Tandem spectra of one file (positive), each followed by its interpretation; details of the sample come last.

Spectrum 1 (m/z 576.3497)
(70.0648,286)[C4H8N+] (86.0964,75)[C5H12N+] (110.0708,721)[C5H8N3+] (116.0702,223)[C5H10NO2+] (120.0805,60) (136.0754,62)[C8H10NO+] (138.0656,113)[C6H8N3O+] (178.1335,306)[C10H16N3+] (183.1488,710) (184.1522,75) (206.1283,69)[C11H16N3O+] (211.1437,366)[C11H19N2O2+] (223.1548,908)[C11H19N4O+] (224.1579,102) (229.1540,141) (251.1499,415)[C12H19N4O2+] (326.2065,186) (576.3491,999)[C28H46N7O6+ precursor]
Interpretation: Ion C28H46N7O6+, likely [M+H]+ of C28H45N7O6; structure open. Likely class: Polypeptides. Observed at 3.9 min.
Chance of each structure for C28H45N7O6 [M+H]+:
- 30% CC(C)CC(NC(=O)C1CCCN1C(=O)C(CC(C)C)NC(=O)C(N)Cc1cnc[nH]1)C(=O)N1CCCC1C(=O)O
- 4% CC(C)CC(N)C(=O)NC(Cc1cnc[nH]1)C(=O)N1CCCC1C(=O)NC(CC(C)C)C(=O)N1CCCC1C(=O)O (in silico)
- 66% none of these

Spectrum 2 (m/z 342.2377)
(70.0649,999)[C4H8N+] (71.0686,47) (84.0802,24)[C5H10N+] (86.0961,350)[C5H12N+] (110.0713,47) (120.0801,60) (127.0863,37) (132.1018,27)[C6H14NO2+] (155.0810,33) (183.1490,516) (184.1523,39) (211.1437,608)[C11H19N2O2+ (loss of C6H13NO2)] (212.1462,65) (229.1546,901) (230.1569,98) (245.1859,70) (270.1680,35) (342.2386,919)[C17H32N3O4+ precursor]
Interpretation: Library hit: diprotin A; C17H31N3O4; [M+H]+; CCC(C)C(N)C(=O)N1CCCC1C(=O)NC(C(=O)O)C(C)CC. Regioisomers cannot be ruled out by MS2. (Organic acids and derivatives / Carboxylic acids and derivatives). Observed at 4.1 min.

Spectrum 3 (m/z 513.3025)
(70.0648,200)[C4H8N+] (72.0803,75)[C4H10N+] (86.0957,25) (110.0713,31) (113.0703,24) (141.0652,75)[C6H9N2O2+] (158.0920,285)[C6H12N3O2+] (159.0951,23) (186.0871,180)[C7H12N3O3+] (226.1180,83)[C10H16N3O3+] (229.1545,999) (230.1581,110) (257.1602,62)[C11H21N4O3+] (267.1102,116) (268.1166,50) (285.1556,312)[C12H21N4O4+] (286.1569,47) (513.3024,28)[C23H41N6O7+ precursor]
Interpretation: Ion C23H41N6O7+, likely [M+H]+ of C23H40N6O7; structure open. Observed at 4.0 min.
Chance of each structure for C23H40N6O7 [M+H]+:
- 10% CCC(C)C(NC(=O)C1CCCN1C(=O)C(NC(=O)C(C)NC(=O)C(N)CC(N)=O)C(C)C)C(=O)O (in silico)
- 4% CC(C)CC(NC(=O)C1CCCN1C(=O)C(NC(=O)C(C)NC(=O)C(N)CC(N)=O)C(C)C)C(=O)O (in silico)
- 86% none of these

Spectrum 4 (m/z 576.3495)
(70.0647,262)[C4H8N+] (86.0961,66)[C5H12N+] (110.0709,668)[C5H8N3+] (116.0703,181)[C5H10NO2+] (136.0755,86)[C8H10NO+] (138.0658,96)[C6H8N3O+] (178.1334,265)[C10H16N3+] (183.1488,660) (184.1523,65) (206.1288,60)[C11H16N3O+] (211.1439,330)[C11H19N2O2+] (223.1547,838)[C11H19N4O+] (224.1583,94) (229.1543,142) (251.1500,389)[C12H19N4O2+] (252.1532,50) (326.2071,188) (576.3493,999)[C28H46N7O6+ precursor]
Interpretation: Ion C28H46N7O6+, likely [M+H]+ of C28H45N7O6; structure open. Likely class: Polypeptides. Observed at 3.9 min.
Chance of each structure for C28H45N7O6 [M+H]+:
- 30% CC(C)CC(NC(=O)C1CCCN1C(=O)C(CC(C)C)NC(=O)C(N)Cc1cnc[nH]1)C(=O)N1CCCC1C(=O)O
- 4% CC(C)CC(N)C(=O)NC(Cc1cnc[nH]1)C(=O)N1CCCC1C(=O)NC(CC(C)C)C(=O)N1CCCC1C(=O)O (in silico)
- 66% none of these

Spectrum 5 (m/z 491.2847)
(70.0647,427)[C4H8N+] (72.0805,34) (116.0705,35) (120.0806,169) (136.0753,278)[C8H10NO+] (183.1487,37) (199.1078,41)[C9H15N2O3+] (217.1325,45)[C13H17N2O+] (229.1188,41)[C10H17N2O4+] (229.1543,999) (230.1576,116) (233.1286,33) (235.1436,54)[C13H19N2O2+] (245.1281,587)[C14H17N2O2+] (246.1314,147) (247.1328,35) (263.1391,132)[C14H19N2O3+] (489.2688,79)
Interpretation: Ion C25H39N4O6+, likely [M+H]+ of C25H38N4O6; structure open. Observed at 3.9 min.
Chance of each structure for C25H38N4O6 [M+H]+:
- 30% tyrosyl-l-valyl-l-prolyl-l-leucine, CC(C)CC(NC(=O)C1CCCN1C(=O)C(NC(=O)C(N)Cc1ccc(O)cc1)C(C)C)C(=O)O
- 5% CCC(C)C(NC(=O)C1CCCN1C(=O)C(NC(=O)C(N)Cc1ccc(O)cc1)C(C)C)C(=O)O (in silico)
- 65% none of these

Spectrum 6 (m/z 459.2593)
(70.0647,999)[C4H8N+] (71.0682,50) (72.0805,108)[C4H10N+] (98.0598,153)[C5H8NO+] (110.0709,146)[C5H8N3+] (126.0539,109)[C6H8NO2+] (169.1334,267)[C9H17N2O+] (178.1335,49)[C10H16N3+] (197.1283,692)[C10H17N2O2+] (198.1323,69) (223.1560,56) (229.1546,238) (251.1486,79)[C12H19N4O2+] (263.1385,897)[C14H19N2O3+ (loss of C10H16N2O2)] (264.1420,135) (360.1913,609)[C19H26N3O4+ (loss of C5H9NO)] (361.1944,123) (459.2599,954)[C24H35N4O5+ precursor]
Interpretation: Ion C24H35N4O5+, likely [M+H]+ of C24H34N4O5; structure open. Likely class: Polypeptides. Observed at 4.0 min.
Chance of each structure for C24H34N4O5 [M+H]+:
- 22% CC(C)C(N)C(=O)N1CCCC1C(=O)N1CCCC1C(=O)NC(Cc1ccccc1)C(=O)O (in silico)
- 78% none of these

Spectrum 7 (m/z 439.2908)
(70.0648,562)[C4H8N+] (71.0684,25) (86.0963,165)[C5H12N+] (98.0599,58)[C5H8NO+] (110.0720,24) (116.0707,71)[C5H10NO2+] (126.0550,35) (183.1491,315) (184.1517,41) (211.1436,301)[C11H19N2O2+] (212.1472,25) (229.1545,999) (230.1572,104) (324.2279,95)[C17H30N3O3+ (loss of C5H9NO2)] (326.2075,148)[C16H28N3O4+ (loss of C6H11NO)] (327.2111,22) (439.2911,677)[C22H39N4O5+ precursor]
Interpretation: Ion C22H39N4O5+, likely [M+H]+ of C22H38N4O5; structure open. Likely class: Polypeptides. Observed at 4.0 min.
Chance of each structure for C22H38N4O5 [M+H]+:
- 4% CC(C)CC(N)C(=O)N1CCCC1C(=O)N1CCCC1C(=O)NC(CC(C)C)C(=O)O
- 4% CCC(C)C(NC(=O)C1CCCN1C(=O)C1CCCN1C(=O)C(N)CC(C)C)C(=O)O (in silico)
- 3% CCC(C)C(N)C(=O)N1CCCC1C(=O)N1CCCC1C(=O)NC(C(=O)O)C(C)CC (in silico)
- 3% CCC(C)C(N)C(=O)N1CCCC1C(=O)N1CCCC1C(=O)NC(CC(C)C)C(=O)O (in silico)
- 86% none of these

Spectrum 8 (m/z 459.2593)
(70.0647,902)[C4H8N+] (72.0803,99)[C4H10N+] (86.0964,43)[C5H12N+] (98.0597,168)[C5H8NO+] (110.0712,133)[C5H8N3+] (120.0805,57) (126.0548,125)[C6H8NO2+] (169.1331,293)[C9H17N2O+] (197.1279,730)[C10H17N2O2+] (198.1305,77) (223.1554,38)[C11H19N4O+] (229.1541,240) (251.1490,60)[C12H19N4O2+] (263.1384,883)[C14H19N2O3+ (loss of C10H16N2O2)] (264.1414,140) (360.1913,624)[C19H26N3O4+ (loss of C5H9NO)] (361.1942,142) (459.2593,999)[C24H35N4O5+ precursor]
Interpretation: Ion C24H35N4O5+, likely [M+H]+ of C24H34N4O5; structure open. Likely class: Polypeptides. Observed at 4.0 min.
Chance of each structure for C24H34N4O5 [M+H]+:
- 22% CC(C)C(N)C(=O)N1CCCC1C(=O)N1CCCC1C(=O)NC(Cc1ccccc1)C(=O)O (in silico)
- 78% none of these

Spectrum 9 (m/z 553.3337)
(70.0647,490)[C4H8N+] (86.0961,107)[C5H12N+] (120.0803,154) (136.0755,138)[C8H10NO+] (147.0763,145)[C5H11N2O3+] (183.1486,162) (200.1386,95)[C9H18N3O2+] (211.1438,155)[C11H19N2O2+] (212.1024,114)[C9H14N3O3+] (229.1545,570) (244.1294,359)[C10H18N3O4+] (244.1647,65)[C11H22N3O3+] (245.1129,888) (310.1666,96) (325.1862,58)[C15H25N4O4+] (326.2069,468)[C16H28N3O4+] (327.2104,69) (553.3331,999)[C26H45N6O7+ precursor]
Interpretation: Ion C26H45N6O7+, likely [M+H]+ of C26H44N6O7; structure open. Observed at 3.9 min.
Chance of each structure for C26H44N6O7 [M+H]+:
- 30% CC(C)CC(N)C(=O)N1CCCC1C(=O)NC(C(=O)N1CCCC1C(=O)NC(CCC(N)=O)C(=O)O)C(C)C
- 3% CCC(C)C(N)C(=O)N1CCCC1C(=O)NC(C(=O)N1CCCC1C(=O)NC(CCC(N)=O)C(=O)O)C(C)C (in silico)
- 67% none of these

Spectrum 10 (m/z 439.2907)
(70.0648,616)[C4H8N+] (71.0682,27) (86.0962,170)[C5H12N+] (98.0596,67)[C5H8NO+] (110.0714,25) (116.0704,77)[C5H10NO2+] (126.0546,31) (183.1489,342) (184.1529,32) (211.1438,297)[C11H19N2O2+] (212.1473,33) (229.1544,999) (230.1579,122) (324.2280,88)[C17H30N3O3+ (loss of C5H9NO2)] (325.2301,26) (326.2068,148)[C16H28N3O4+ (loss of C6H11NO)] (327.2113,26) (439.2915,667)[C22H39N4O5+ precursor]
Interpretation: Ion C22H39N4O5+, likely [M+H]+ of C22H38N4O5; structure open. Likely class: Polypeptides. Observed at 4.0 min.
Chance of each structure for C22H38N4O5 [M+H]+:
- 4% CC(C)CC(N)C(=O)N1CCCC1C(=O)N1CCCC1C(=O)NC(CC(C)C)C(=O)O
- 4% CCC(C)C(NC(=O)C1CCCN1C(=O)C1CCCN1C(=O)C(N)CC(C)C)C(=O)O (in silico)
- 3% CCC(C)C(N)C(=O)N1CCCC1C(=O)N1CCCC1C(=O)NC(C(=O)O)C(C)CC (in silico)
- 3% CCC(C)C(N)C(=O)N1CCCC1C(=O)N1CCCC1C(=O)NC(CC(C)C)C(=O)O (in silico)
- 86% none of these

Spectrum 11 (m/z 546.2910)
(70.0648,922)[C4H8N+] (116.0703,265)[C5H10NO2+] (136.0750,507)[C8H10NO+] (169.0974,171)[C8H13N2O2+] (183.1490,385) (197.1279,131)[C10H17N2O2+] (211.1435,118)[C11H19N2O2+] (217.1325,117)[C13H17N2O+] (233.1281,797)[C13H17N2O2+] (234.1317,127) (245.1281,132)[C14H17N2O2+] (261.1228,417)[C14H17N2O3+] (279.1342,127)[C14H19N2O4+] (286.1758,828)[C13H24N3O4+] (376.1867,999)[C19H26N3O5+ (loss of C8H14N2O2)] (377.1902,156) (431.2281,245)[C22H31N4O5+ (loss of C5H9NO2)] (546.2912,659)[C27H40N5O7+ precursor]
Interpretation: Ion C27H40N5O7+, likely [M+H]+ of C27H39N5O7; structure open. Likely class: Polypeptides. Observed at 4.1 min.

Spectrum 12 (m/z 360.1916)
(70.0647,919)[C4H8N+] (84.0807,48)[C5H10N+] (86.0962,130)[C5H12N+] (104.0530,77) (110.0715,61)[C5H8N3+] (116.0704,462)[C5H10NO2+] (120.0805,449) (129.1019,46)[C6H13N2O+] (201.1063,46) (217.1332,738)[C13H17N2O+ (loss of C6H9NO3)] (218.1372,82) (229.1174,82)[C10H17N2O4+ (loss of C9H9N)] (229.1544,209) (245.1280,999)[C14H17N2O2+ (loss of C5H9NO2)] (246.1311,158) (263.1395,221)[C14H19N2O3+ (loss of C5H7NO)] (264.1406,46) (360.1927,509)[C19H26N3O4+ precursor]
Interpretation: Composition C19H26N3O4+; not identified further. May be an in-source fragment. Observed at 4.0 min.

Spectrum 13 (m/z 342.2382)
(70.0648,591)[C4H8N+] (71.0684,32) (86.0964,189)[C5H12N+] (98.0601,20)[C5H8NO+] (129.1017,34)[C6H13N2O+] (183.1492,167) (211.1436,223)[C11H19N2O2+ (loss of C6H13NO2)] (212.1480,27) (229.1543,999) (230.1576,97) (342.2385,600)[C17H32N3O4+ precursor]
Interpretation: Putatively diprotin A (C17H31N3O4, [M+H]+): CCC(C)C(N)C(=O)N1CCCC1C(=O)NC(C(=O)O)C(C)CC A positional isomer or stereoisomer could give the same spectrum. Belongs to Organic acids and derivatives / Carboxylic acids and derivatives. Observed at 3.8 min.

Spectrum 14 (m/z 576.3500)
(70.0648,204)[C4H8N+] (86.0961,49)[C5H12N+] (110.0708,555)[C5H8N3+] (116.0701,145)[C5H10NO2+] (120.0803,53) (138.0658,73)[C6H8N3O+] (178.1335,214)[C10H16N3+] (183.1487,547) (184.1523,49) (206.1284,47)[C11H16N3O+] (211.1437,266)[C11H19N2O2+] (223.1552,679)[C11H19N4O+] (224.1577,79) (229.1540,87) (251.1497,338)[C12H19N4O2+] (326.2070,186) (461.2869,46) (576.3492,999)[C28H46N7O6+ precursor]
Interpretation: Ion C28H46N7O6+, likely [M+H]+ of C28H45N7O6; structure open. Likely class: Polypeptides. Observed at 3.8 min.
Chance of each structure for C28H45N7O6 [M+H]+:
- 30% CC(C)CC(NC(=O)C1CCCN1C(=O)C(CC(C)C)NC(=O)C(N)Cc1cnc[nH]1)C(=O)N1CCCC1C(=O)O
- 4% CC(C)CC(N)C(=O)NC(Cc1cnc[nH]1)C(=O)N1CCCC1C(=O)NC(CC(C)C)C(=O)N1CCCC1C(=O)O (in silico)
- 66% none of these

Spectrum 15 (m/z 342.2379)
(70.0648,526)[C4H8N+] (71.0681,29) (86.0962,192)[C5H12N+] (98.0600,23)[C5H8NO+] (183.1489,101) (211.1438,159)[C11H19N2O2+ (loss of C6H13NO2)] (229.1542,999) (230.1575,116) (342.2381,576)[C17H32N3O4+ precursor]
Interpretation: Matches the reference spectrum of diprotin A. Formula C17H31N3O4, ion [M+H]+, structure CCC(C)C(N)C(=O)N1CCCC1C(=O)NC(C(=O)O)C(C)CC. Isomers are not excluded. Compound class: Organic acids and derivatives / Carboxylic acids and derivatives. Observed at 4.0 min.

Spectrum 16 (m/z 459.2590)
(70.0647,927)[C4H8N+] (71.0677,68) (72.0803,116)[C4H10N+] (98.0596,169)[C5H8NO+] (110.0710,136)[C5H8N3+] (120.0807,59) (126.0547,115)[C6H8NO2+] (169.1332,361)[C9H17N2O+] (197.1279,751)[C10H17N2O2+] (198.1306,92) (223.1554,58)[C11H19N4O+] (229.1540,257) (251.1498,81)[C12H19N4O2+] (263.1388,962)[C14H19N2O3+ (loss of C10H16N2O2)] (264.1419,133) (360.1915,635)[C19H26N3O4+ (loss of C5H9NO)] (361.1948,142) (459.2595,999)[C24H35N4O5+ precursor]
Interpretation: Ion C24H35N4O5+, likely [M+H]+ of C24H34N4O5; structure open. Likely class: Polypeptides. Observed at 4.0 min.
Chance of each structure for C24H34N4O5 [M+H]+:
- 22% CC(C)C(N)C(=O)N1CCCC1C(=O)N1CCCC1C(=O)NC(Cc1ccccc1)C(=O)O (in silico)
- 78% none of these

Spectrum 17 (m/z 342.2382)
(70.0648,570)[C4H8N+] (71.0674,38) (84.0804,20)[C5H10N+] (86.0962,188)[C5H12N+] (129.1017,21)[C6H13N2O+] (132.1024,21)[C6H14NO2+] (183.1489,143) (211.1438,190)[C11H19N2O2+ (loss of C6H13NO2)] (212.1473,21) (229.1544,999) (230.1135,20) (230.1582,109) (342.2388,619)[C17H32N3O4+ precursor]
Interpretation: Level 2: diprotin A | C17H31N3O4 | [M+H]+ | C(NC(=O)C1CCCN1C(=O)C(N)C(C)CC)(C(=O)O)C(C)CC Stereochemistry is not determined. (Carboxylic acids and derivatives). Observed at 3.8 min.

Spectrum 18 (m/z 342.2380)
(70.0648,852)[C4H8N+] (71.0682,61) (86.0962,308)[C5H12N+] (87.0985,22) (110.0707,48) (120.0809,36) (127.0862,28) (155.0822,31) (183.1490,490) (184.1525,44) (211.1440,503)[C11H19N2O2+ (loss of C6H13NO2)] (212.1471,58) (229.1545,991) (230.1583,118) (245.1865,63) (342.2388,999)[C17H32N3O4+ precursor]
Interpretation: C17H31N3O4, seen as [M+H]+. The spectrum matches diprotin A, CCC(C)C(N)C(=O)N1CCCC1C(=O)NC(C(=O)O)C(C)CC (MSI level 2). Regioisomers cannot be ruled out by MS2. (Organic acids and derivatives > Carboxylic acids and derivatives). Observed at 4.1 min.

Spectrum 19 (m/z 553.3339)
(70.0648,542)[C4H8N+] (86.0958,118)[C5H12N+] (120.0805,185) (136.0751,169)[C8H10NO+] (147.0760,120)[C5H11N2O3+] (183.1496,172) (200.1395,121)[C9H18N3O2+] (211.1431,112)[C11H19N2O2+] (212.1028,196)[C9H14N3O3+] (229.1544,731) (230.1576,85) (244.1284,320)[C10H18N3O4+] (245.1131,857) (310.1665,74) (325.1857,94)[C15H25N4O4+] (326.2072,597)[C16H28N3O4+] (327.2102,98) (553.3336,999)[C26H45N6O7+ precursor]
Interpretation: Ion C26H45N6O7+, likely [M+H]+ of C26H44N6O7; structure open. Observed at 3.9 min.
Chance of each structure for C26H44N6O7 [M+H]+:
- 30% CC(C)CC(N)C(=O)N1CCCC1C(=O)NC(C(=O)N1CCCC1C(=O)NC(CCC(N)=O)C(=O)O)C(C)C
- 3% CCC(C)C(N)C(=O)N1CCCC1C(=O)NC(C(=O)N1CCCC1C(=O)NC(CCC(N)=O)C(=O)O)C(C)C (in silico)
- 67% none of these

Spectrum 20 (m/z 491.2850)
(70.0648,394)[C4H8N+] (72.0808,36) (116.0708,40) (120.0805,134) (136.0753,275)[C8H10NO+] (183.1494,43) (199.1076,36) (211.1436,29) (217.1329,49)[C13H17N2O+] (229.1180,33) (229.1544,999) (230.1572,111) (235.1440,50)[C13H19N2O2+] (245.1280,400)[C14H17N2O2+] (246.1313,113) (263.1387,138)[C14H19N2O3+] (279.1332,29) (489.2700,101)
Interpretation: Ion C25H39N4O6+, likely [M+H]+ of C25H38N4O6; structure open. Observed at 3.9 min.
Chance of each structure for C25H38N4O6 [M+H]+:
- 30% tyrosyl-l-valyl-l-prolyl-l-leucine, CC(C)CC(NC(=O)C1CCCN1C(=O)C(NC(=O)C(N)Cc1ccc(O)cc1)C(C)C)C(=O)O
- 5% CCC(C)C(NC(=O)C1CCCN1C(=O)C(NC(=O)C(N)Cc1ccc(O)cc1)C(C)C)C(=O)O (in silico)
- 65% none of these

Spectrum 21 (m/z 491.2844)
(70.0647,407)[C4H8N+] (86.0962,33) (116.0698,34) (120.0805,158) (136.0752,279)[C8H10NO+] (183.1489,45) (199.1070,44)[C9H15N2O3+] (217.1335,49)[C13H17N2O+] (227.1024,32) (229.1175,32) (229.1541,999) (230.1581,128) (233.1283,35) (235.1437,44)[C13H19N2O2+] (245.1282,515)[C14H17N2O2+] (246.1306,146) (263.1391,127)[C14H19N2O3+] (489.2688,99)
Interpretation: Ion C25H39N4O6+, likely [M+H]+ of C25H38N4O6; structure open. Observed at 3.9 min.
Chance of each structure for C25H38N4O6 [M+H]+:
- 30% tyrosyl-l-valyl-l-prolyl-l-leucine, CC(C)CC(NC(=O)C1CCCN1C(=O)C(NC(=O)C(N)Cc1ccc(O)cc1)C(C)C)C(=O)O
- 5% CCC(C)C(NC(=O)C1CCCN1C(=O)C(NC(=O)C(N)Cc1ccc(O)cc1)C(C)C)C(=O)O (in silico)
- 65% none of these

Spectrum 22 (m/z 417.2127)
(70.0648,754)[C4H8N+] (104.0524,436) (116.0702,261)[C5H10NO2+] (120.0801,372) (127.0863,999)[C6H11N2O+] (147.1124,162)[C6H15N2O2+] (155.0812,721)[C7H11N2O2+] (211.1435,198)[C11H19N2O2+] (217.1330,186)[C13H17N2O+] (230.1122,126)[C9H16N3O4+ (loss of C12H13NO)] (244.1653,400)[C11H22N3O3+ (loss of C10H7NO2)] (263.1392,137)[C14H19N2O3+ (loss of C7H10N2O2)] (274.1542,150)[C15H20N3O2+ (loss of C6H9NO3)] (302.1493,659)[C16H20N3O3+ (loss of C5H9NO2)] (303.1522,122) (310.1669,660)[C19H22N2O2+•] (310.6681,317) (417.2118,459)[C21H29N4O5+ precursor]
Interpretation: Ion C21H29N4O5+, likely [M+H]+ of C21H28N4O5; structure open. Likely class: Polypeptides. Observed at 3.9 min.
Chance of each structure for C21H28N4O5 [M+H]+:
- 17% NCC(=O)N1CCCC1C(=O)NC(Cc1ccccc1)C(=O)N1CCCC1C(=O)O (in silico)
- 83% none of these

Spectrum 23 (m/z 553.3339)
(70.0650,486)[C4H8N+] (86.0961,143)[C5H12N+] (120.0805,105) (136.0753,151)[C8H10NO+] (147.0763,73)[C5H11N2O3+] (183.1489,149) (200.1389,115)[C9H18N3O2+] (211.1436,149)[C11H19N2O2+] (212.1031,195)[C9H14N3O3+] (229.1544,777) (230.1570,98) (244.1295,181)[C10H18N3O4+] (245.1131,606) (309.1440,82)[C15H21N2O5+] (325.1876,86) (326.2071,584)[C16H28N3O4+] (327.2100,124) (553.3335,999)[C26H45N6O7+ precursor]
Interpretation: Ion C26H45N6O7+, likely [M+H]+ of C26H44N6O7; structure open. Observed at 4.0 min.
Chance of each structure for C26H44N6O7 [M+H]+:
- 30% CC(C)CC(N)C(=O)N1CCCC1C(=O)NC(C(=O)N1CCCC1C(=O)NC(CCC(N)=O)C(=O)O)C(C)C
- 3% CCC(C)C(N)C(=O)N1CCCC1C(=O)NC(C(=O)N1CCCC1C(=O)NC(CCC(N)=O)C(=O)O)C(C)C (in silico)
- 67% none of these

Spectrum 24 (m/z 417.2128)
(70.0648,487)[C4H8N+] (71.0677,27) (86.0959,46)[C5H12N+] (116.0703,205)[C5H10NO2+] (120.0804,297) (127.0864,999)[C6H11N2O+] (128.0898,46) (155.0812,751)[C7H11N2O2+] (156.0835,62) (183.1483,28) (217.1324,67)[C13H17N2O+] (230.1134,127)[C9H16N3O4+ (loss of C12H13NO)] (245.1274,32) (263.1389,128)[C14H19N2O3+ (loss of C7H10N2O2)] (274.1552,137)[C15H20N3O2+ (loss of C6H9NO3)] (302.1499,748)[C16H20N3O3+ (loss of C5H9NO2)] (303.1529,105) (417.2137,433)[C21H29N4O5+ precursor]
Interpretation: Ion C21H29N4O5+, likely [M+H]+ of C21H28N4O5; structure open. Likely class: Polypeptides. Observed at 4.1 min.
Chance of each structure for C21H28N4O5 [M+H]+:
- 21% NCC(=O)N1CCCC1C(=O)NC(Cc1ccccc1)C(=O)N1CCCC1C(=O)O (in silico)
- 79% none of these

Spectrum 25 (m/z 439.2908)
(70.0647,580)[C4H8N+] (71.0681,28) (86.0961,178)[C5H12N+] (98.0596,48)[C5H8NO+] (110.0711,27) (116.0705,85)[C5H10NO2+] (126.0550,36) (183.1489,333) (184.1523,33) (211.1439,294)[C11H19N2O2+] (212.1471,35) (229.1543,999) (230.1578,93) (324.2282,98)[C17H30N3O3+ (loss of C5H9NO2)] (325.2318,23) (326.2075,157)[C16H28N3O4+ (loss of C6H11NO)] (327.2095,27) (439.2911,650)[C22H39N4O5+ precursor]
Interpretation: Ion C22H39N4O5+, likely [M+H]+ of C22H38N4O5; structure open. Likely class: Polypeptides. Observed at 4.1 min.
Chance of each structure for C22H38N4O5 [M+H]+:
- 4% CC(C)CC(N)C(=O)N1CCCC1C(=O)N1CCCC1C(=O)NC(CC(C)C)C(=O)O
- 4% CCC(C)C(NC(=O)C1CCCN1C(=O)C1CCCN1C(=O)C(N)CC(C)C)C(=O)O (in silico)
- 3% CCC(C)C(N)C(=O)N1CCCC1C(=O)N1CCCC1C(=O)NC(C(=O)O)C(C)CC (in silico)
- 3% CCC(C)C(N)C(=O)N1CCCC1C(=O)N1CCCC1C(=O)NC(CC(C)C)C(=O)O (in silico)
- 86% none of these

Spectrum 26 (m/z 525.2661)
(70.0646,327)[C4H8N+] (86.0962,145)[C5H12N+] (110.0713,33) (115.0862,23) (129.1021,27) (130.0496,99)[C5H8NO3+] (147.0762,266)[C5H11N2O3+] (183.1502,40) (211.1435,27) (217.1178,58)[C9H17N2O4+] (226.1180,39) (227.1021,102)[C10H15N2O4+] (244.1287,999)[C10H18N3O4+] (245.1314,132) (314.1711,81)[C14H24N3O5+] (379.1990,43) (523.2814,37) (525.2667,176)[C23H37N6O8+ precursor]
Interpretation: Ion C23H37N6O8+, likely [M+H]+ of C23H36N6O8; structure open. Likely class: Polypeptides. Observed at 3.9 min.
Chance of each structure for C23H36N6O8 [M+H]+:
- 9% CC(C)CC(NC(=O)CNC(=O)C1CCC(=O)N1)C(=O)N1CCCC1C(=O)NC(CCC(N)=O)C(=O)O (in silico)
- 4% CCC(C)C(NC(=O)CNC(=O)C1CCC(=O)N1)C(=O)N1CCCC1C(=O)NC(CCC(N)=O)C(=O)O (in silico)
- 87% none of these

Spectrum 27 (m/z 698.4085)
(70.0648,322)[C4H8N+] (143.1178,115)[C7H15N2O+] (171.1121,167)[C8H15N2O2+] (183.1491,709) (184.1519,77) (199.1078,137)[C9H15N2O3+] (211.1439,837)[C11H19N2O2+] (212.1468,107) (215.1395,134)[C10H19N2O3+] (217.1181,861) (268.1656,272)[C13H22N3O3+] (294.1810,197)[C15H24N3O3+] (312.1915,679) (313.1943,105) (318.1663,300) (482.2965,346) (528.3018,282)[C24H42N5O8+ (loss of C8H14N2O2)] (698.4069,999)[C32H56N7O10+ precursor]
Interpretation: Ion C32H56N7O10+, likely [M+H]+ of C32H55N7O10; structure open. Likely class: Polypeptides. Observed at 4.0 min.

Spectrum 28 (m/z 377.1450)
(70.0647,126) (86.0965,21) (110.0706,17) (120.0803,73) (136.0751,19) (172.0866,150)[C10H10N3+] (173.0898,22) (183.1490,29) (198.0664,90)[C11H8N3O+ (loss of C6H13NO5)] (200.0815,56)[C11H10N3O+ (loss of C6H11NO5)] (211.1434,27) (216.0790,54) (217.1339,26) (229.1545,104) (243.0874,509)[C12H11N4O2+ (loss of C5H10O4)] (244.0898,74) (245.1278,34) (377.1451,999)[C17H21N4O6+ precursor]
Interpretation: Tentative: Riboflavin (C17H20N4O6, [M+H]+), Cc1cc2nc3c(=O)[nH]c(=O)nc-3n(CC(O)C(O)C(O)CO)c2cc1C, or a close isomer. (Organoheterocyclic compounds > Pteridines and derivatives). Observed at 4.0 min.

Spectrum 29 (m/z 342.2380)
(70.0647,654)[C4H8N+] (71.0679,33) (86.0961,217)[C5H12N+] (98.0599,23)[C5H8NO+] (110.0707,27) (120.0807,26) (132.1014,24)[C6H14NO2+] (155.0817,21) (183.1491,269) (184.1518,32) (211.1438,374)[C11H19N2O2+ (loss of C6H13NO2)] (212.1474,32) (229.1546,999) (230.1582,111) (245.1878,36) (342.2386,739)[C17H32N3O4+ precursor]
Interpretation: [M+H]+ of diprotin A (C17H31N3O4); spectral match. CCC(C)C(N)C(=O)N1CCCC1C(=O)NC(C(=O)O)C(C)CC Stereochemistry is not determined. Belongs to Organic acids and derivatives > Carboxylic acids and derivatives. Observed at 4.0 min.

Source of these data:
Species: Burkholderia
Mass spectrometer: impact
Sample: strain: Burkholderia cenocepacia K56-2; medium: LB; time: 48 h; extract: solid-phase extraction
Data set: Burkholderia trimethoprim LB
MassIVE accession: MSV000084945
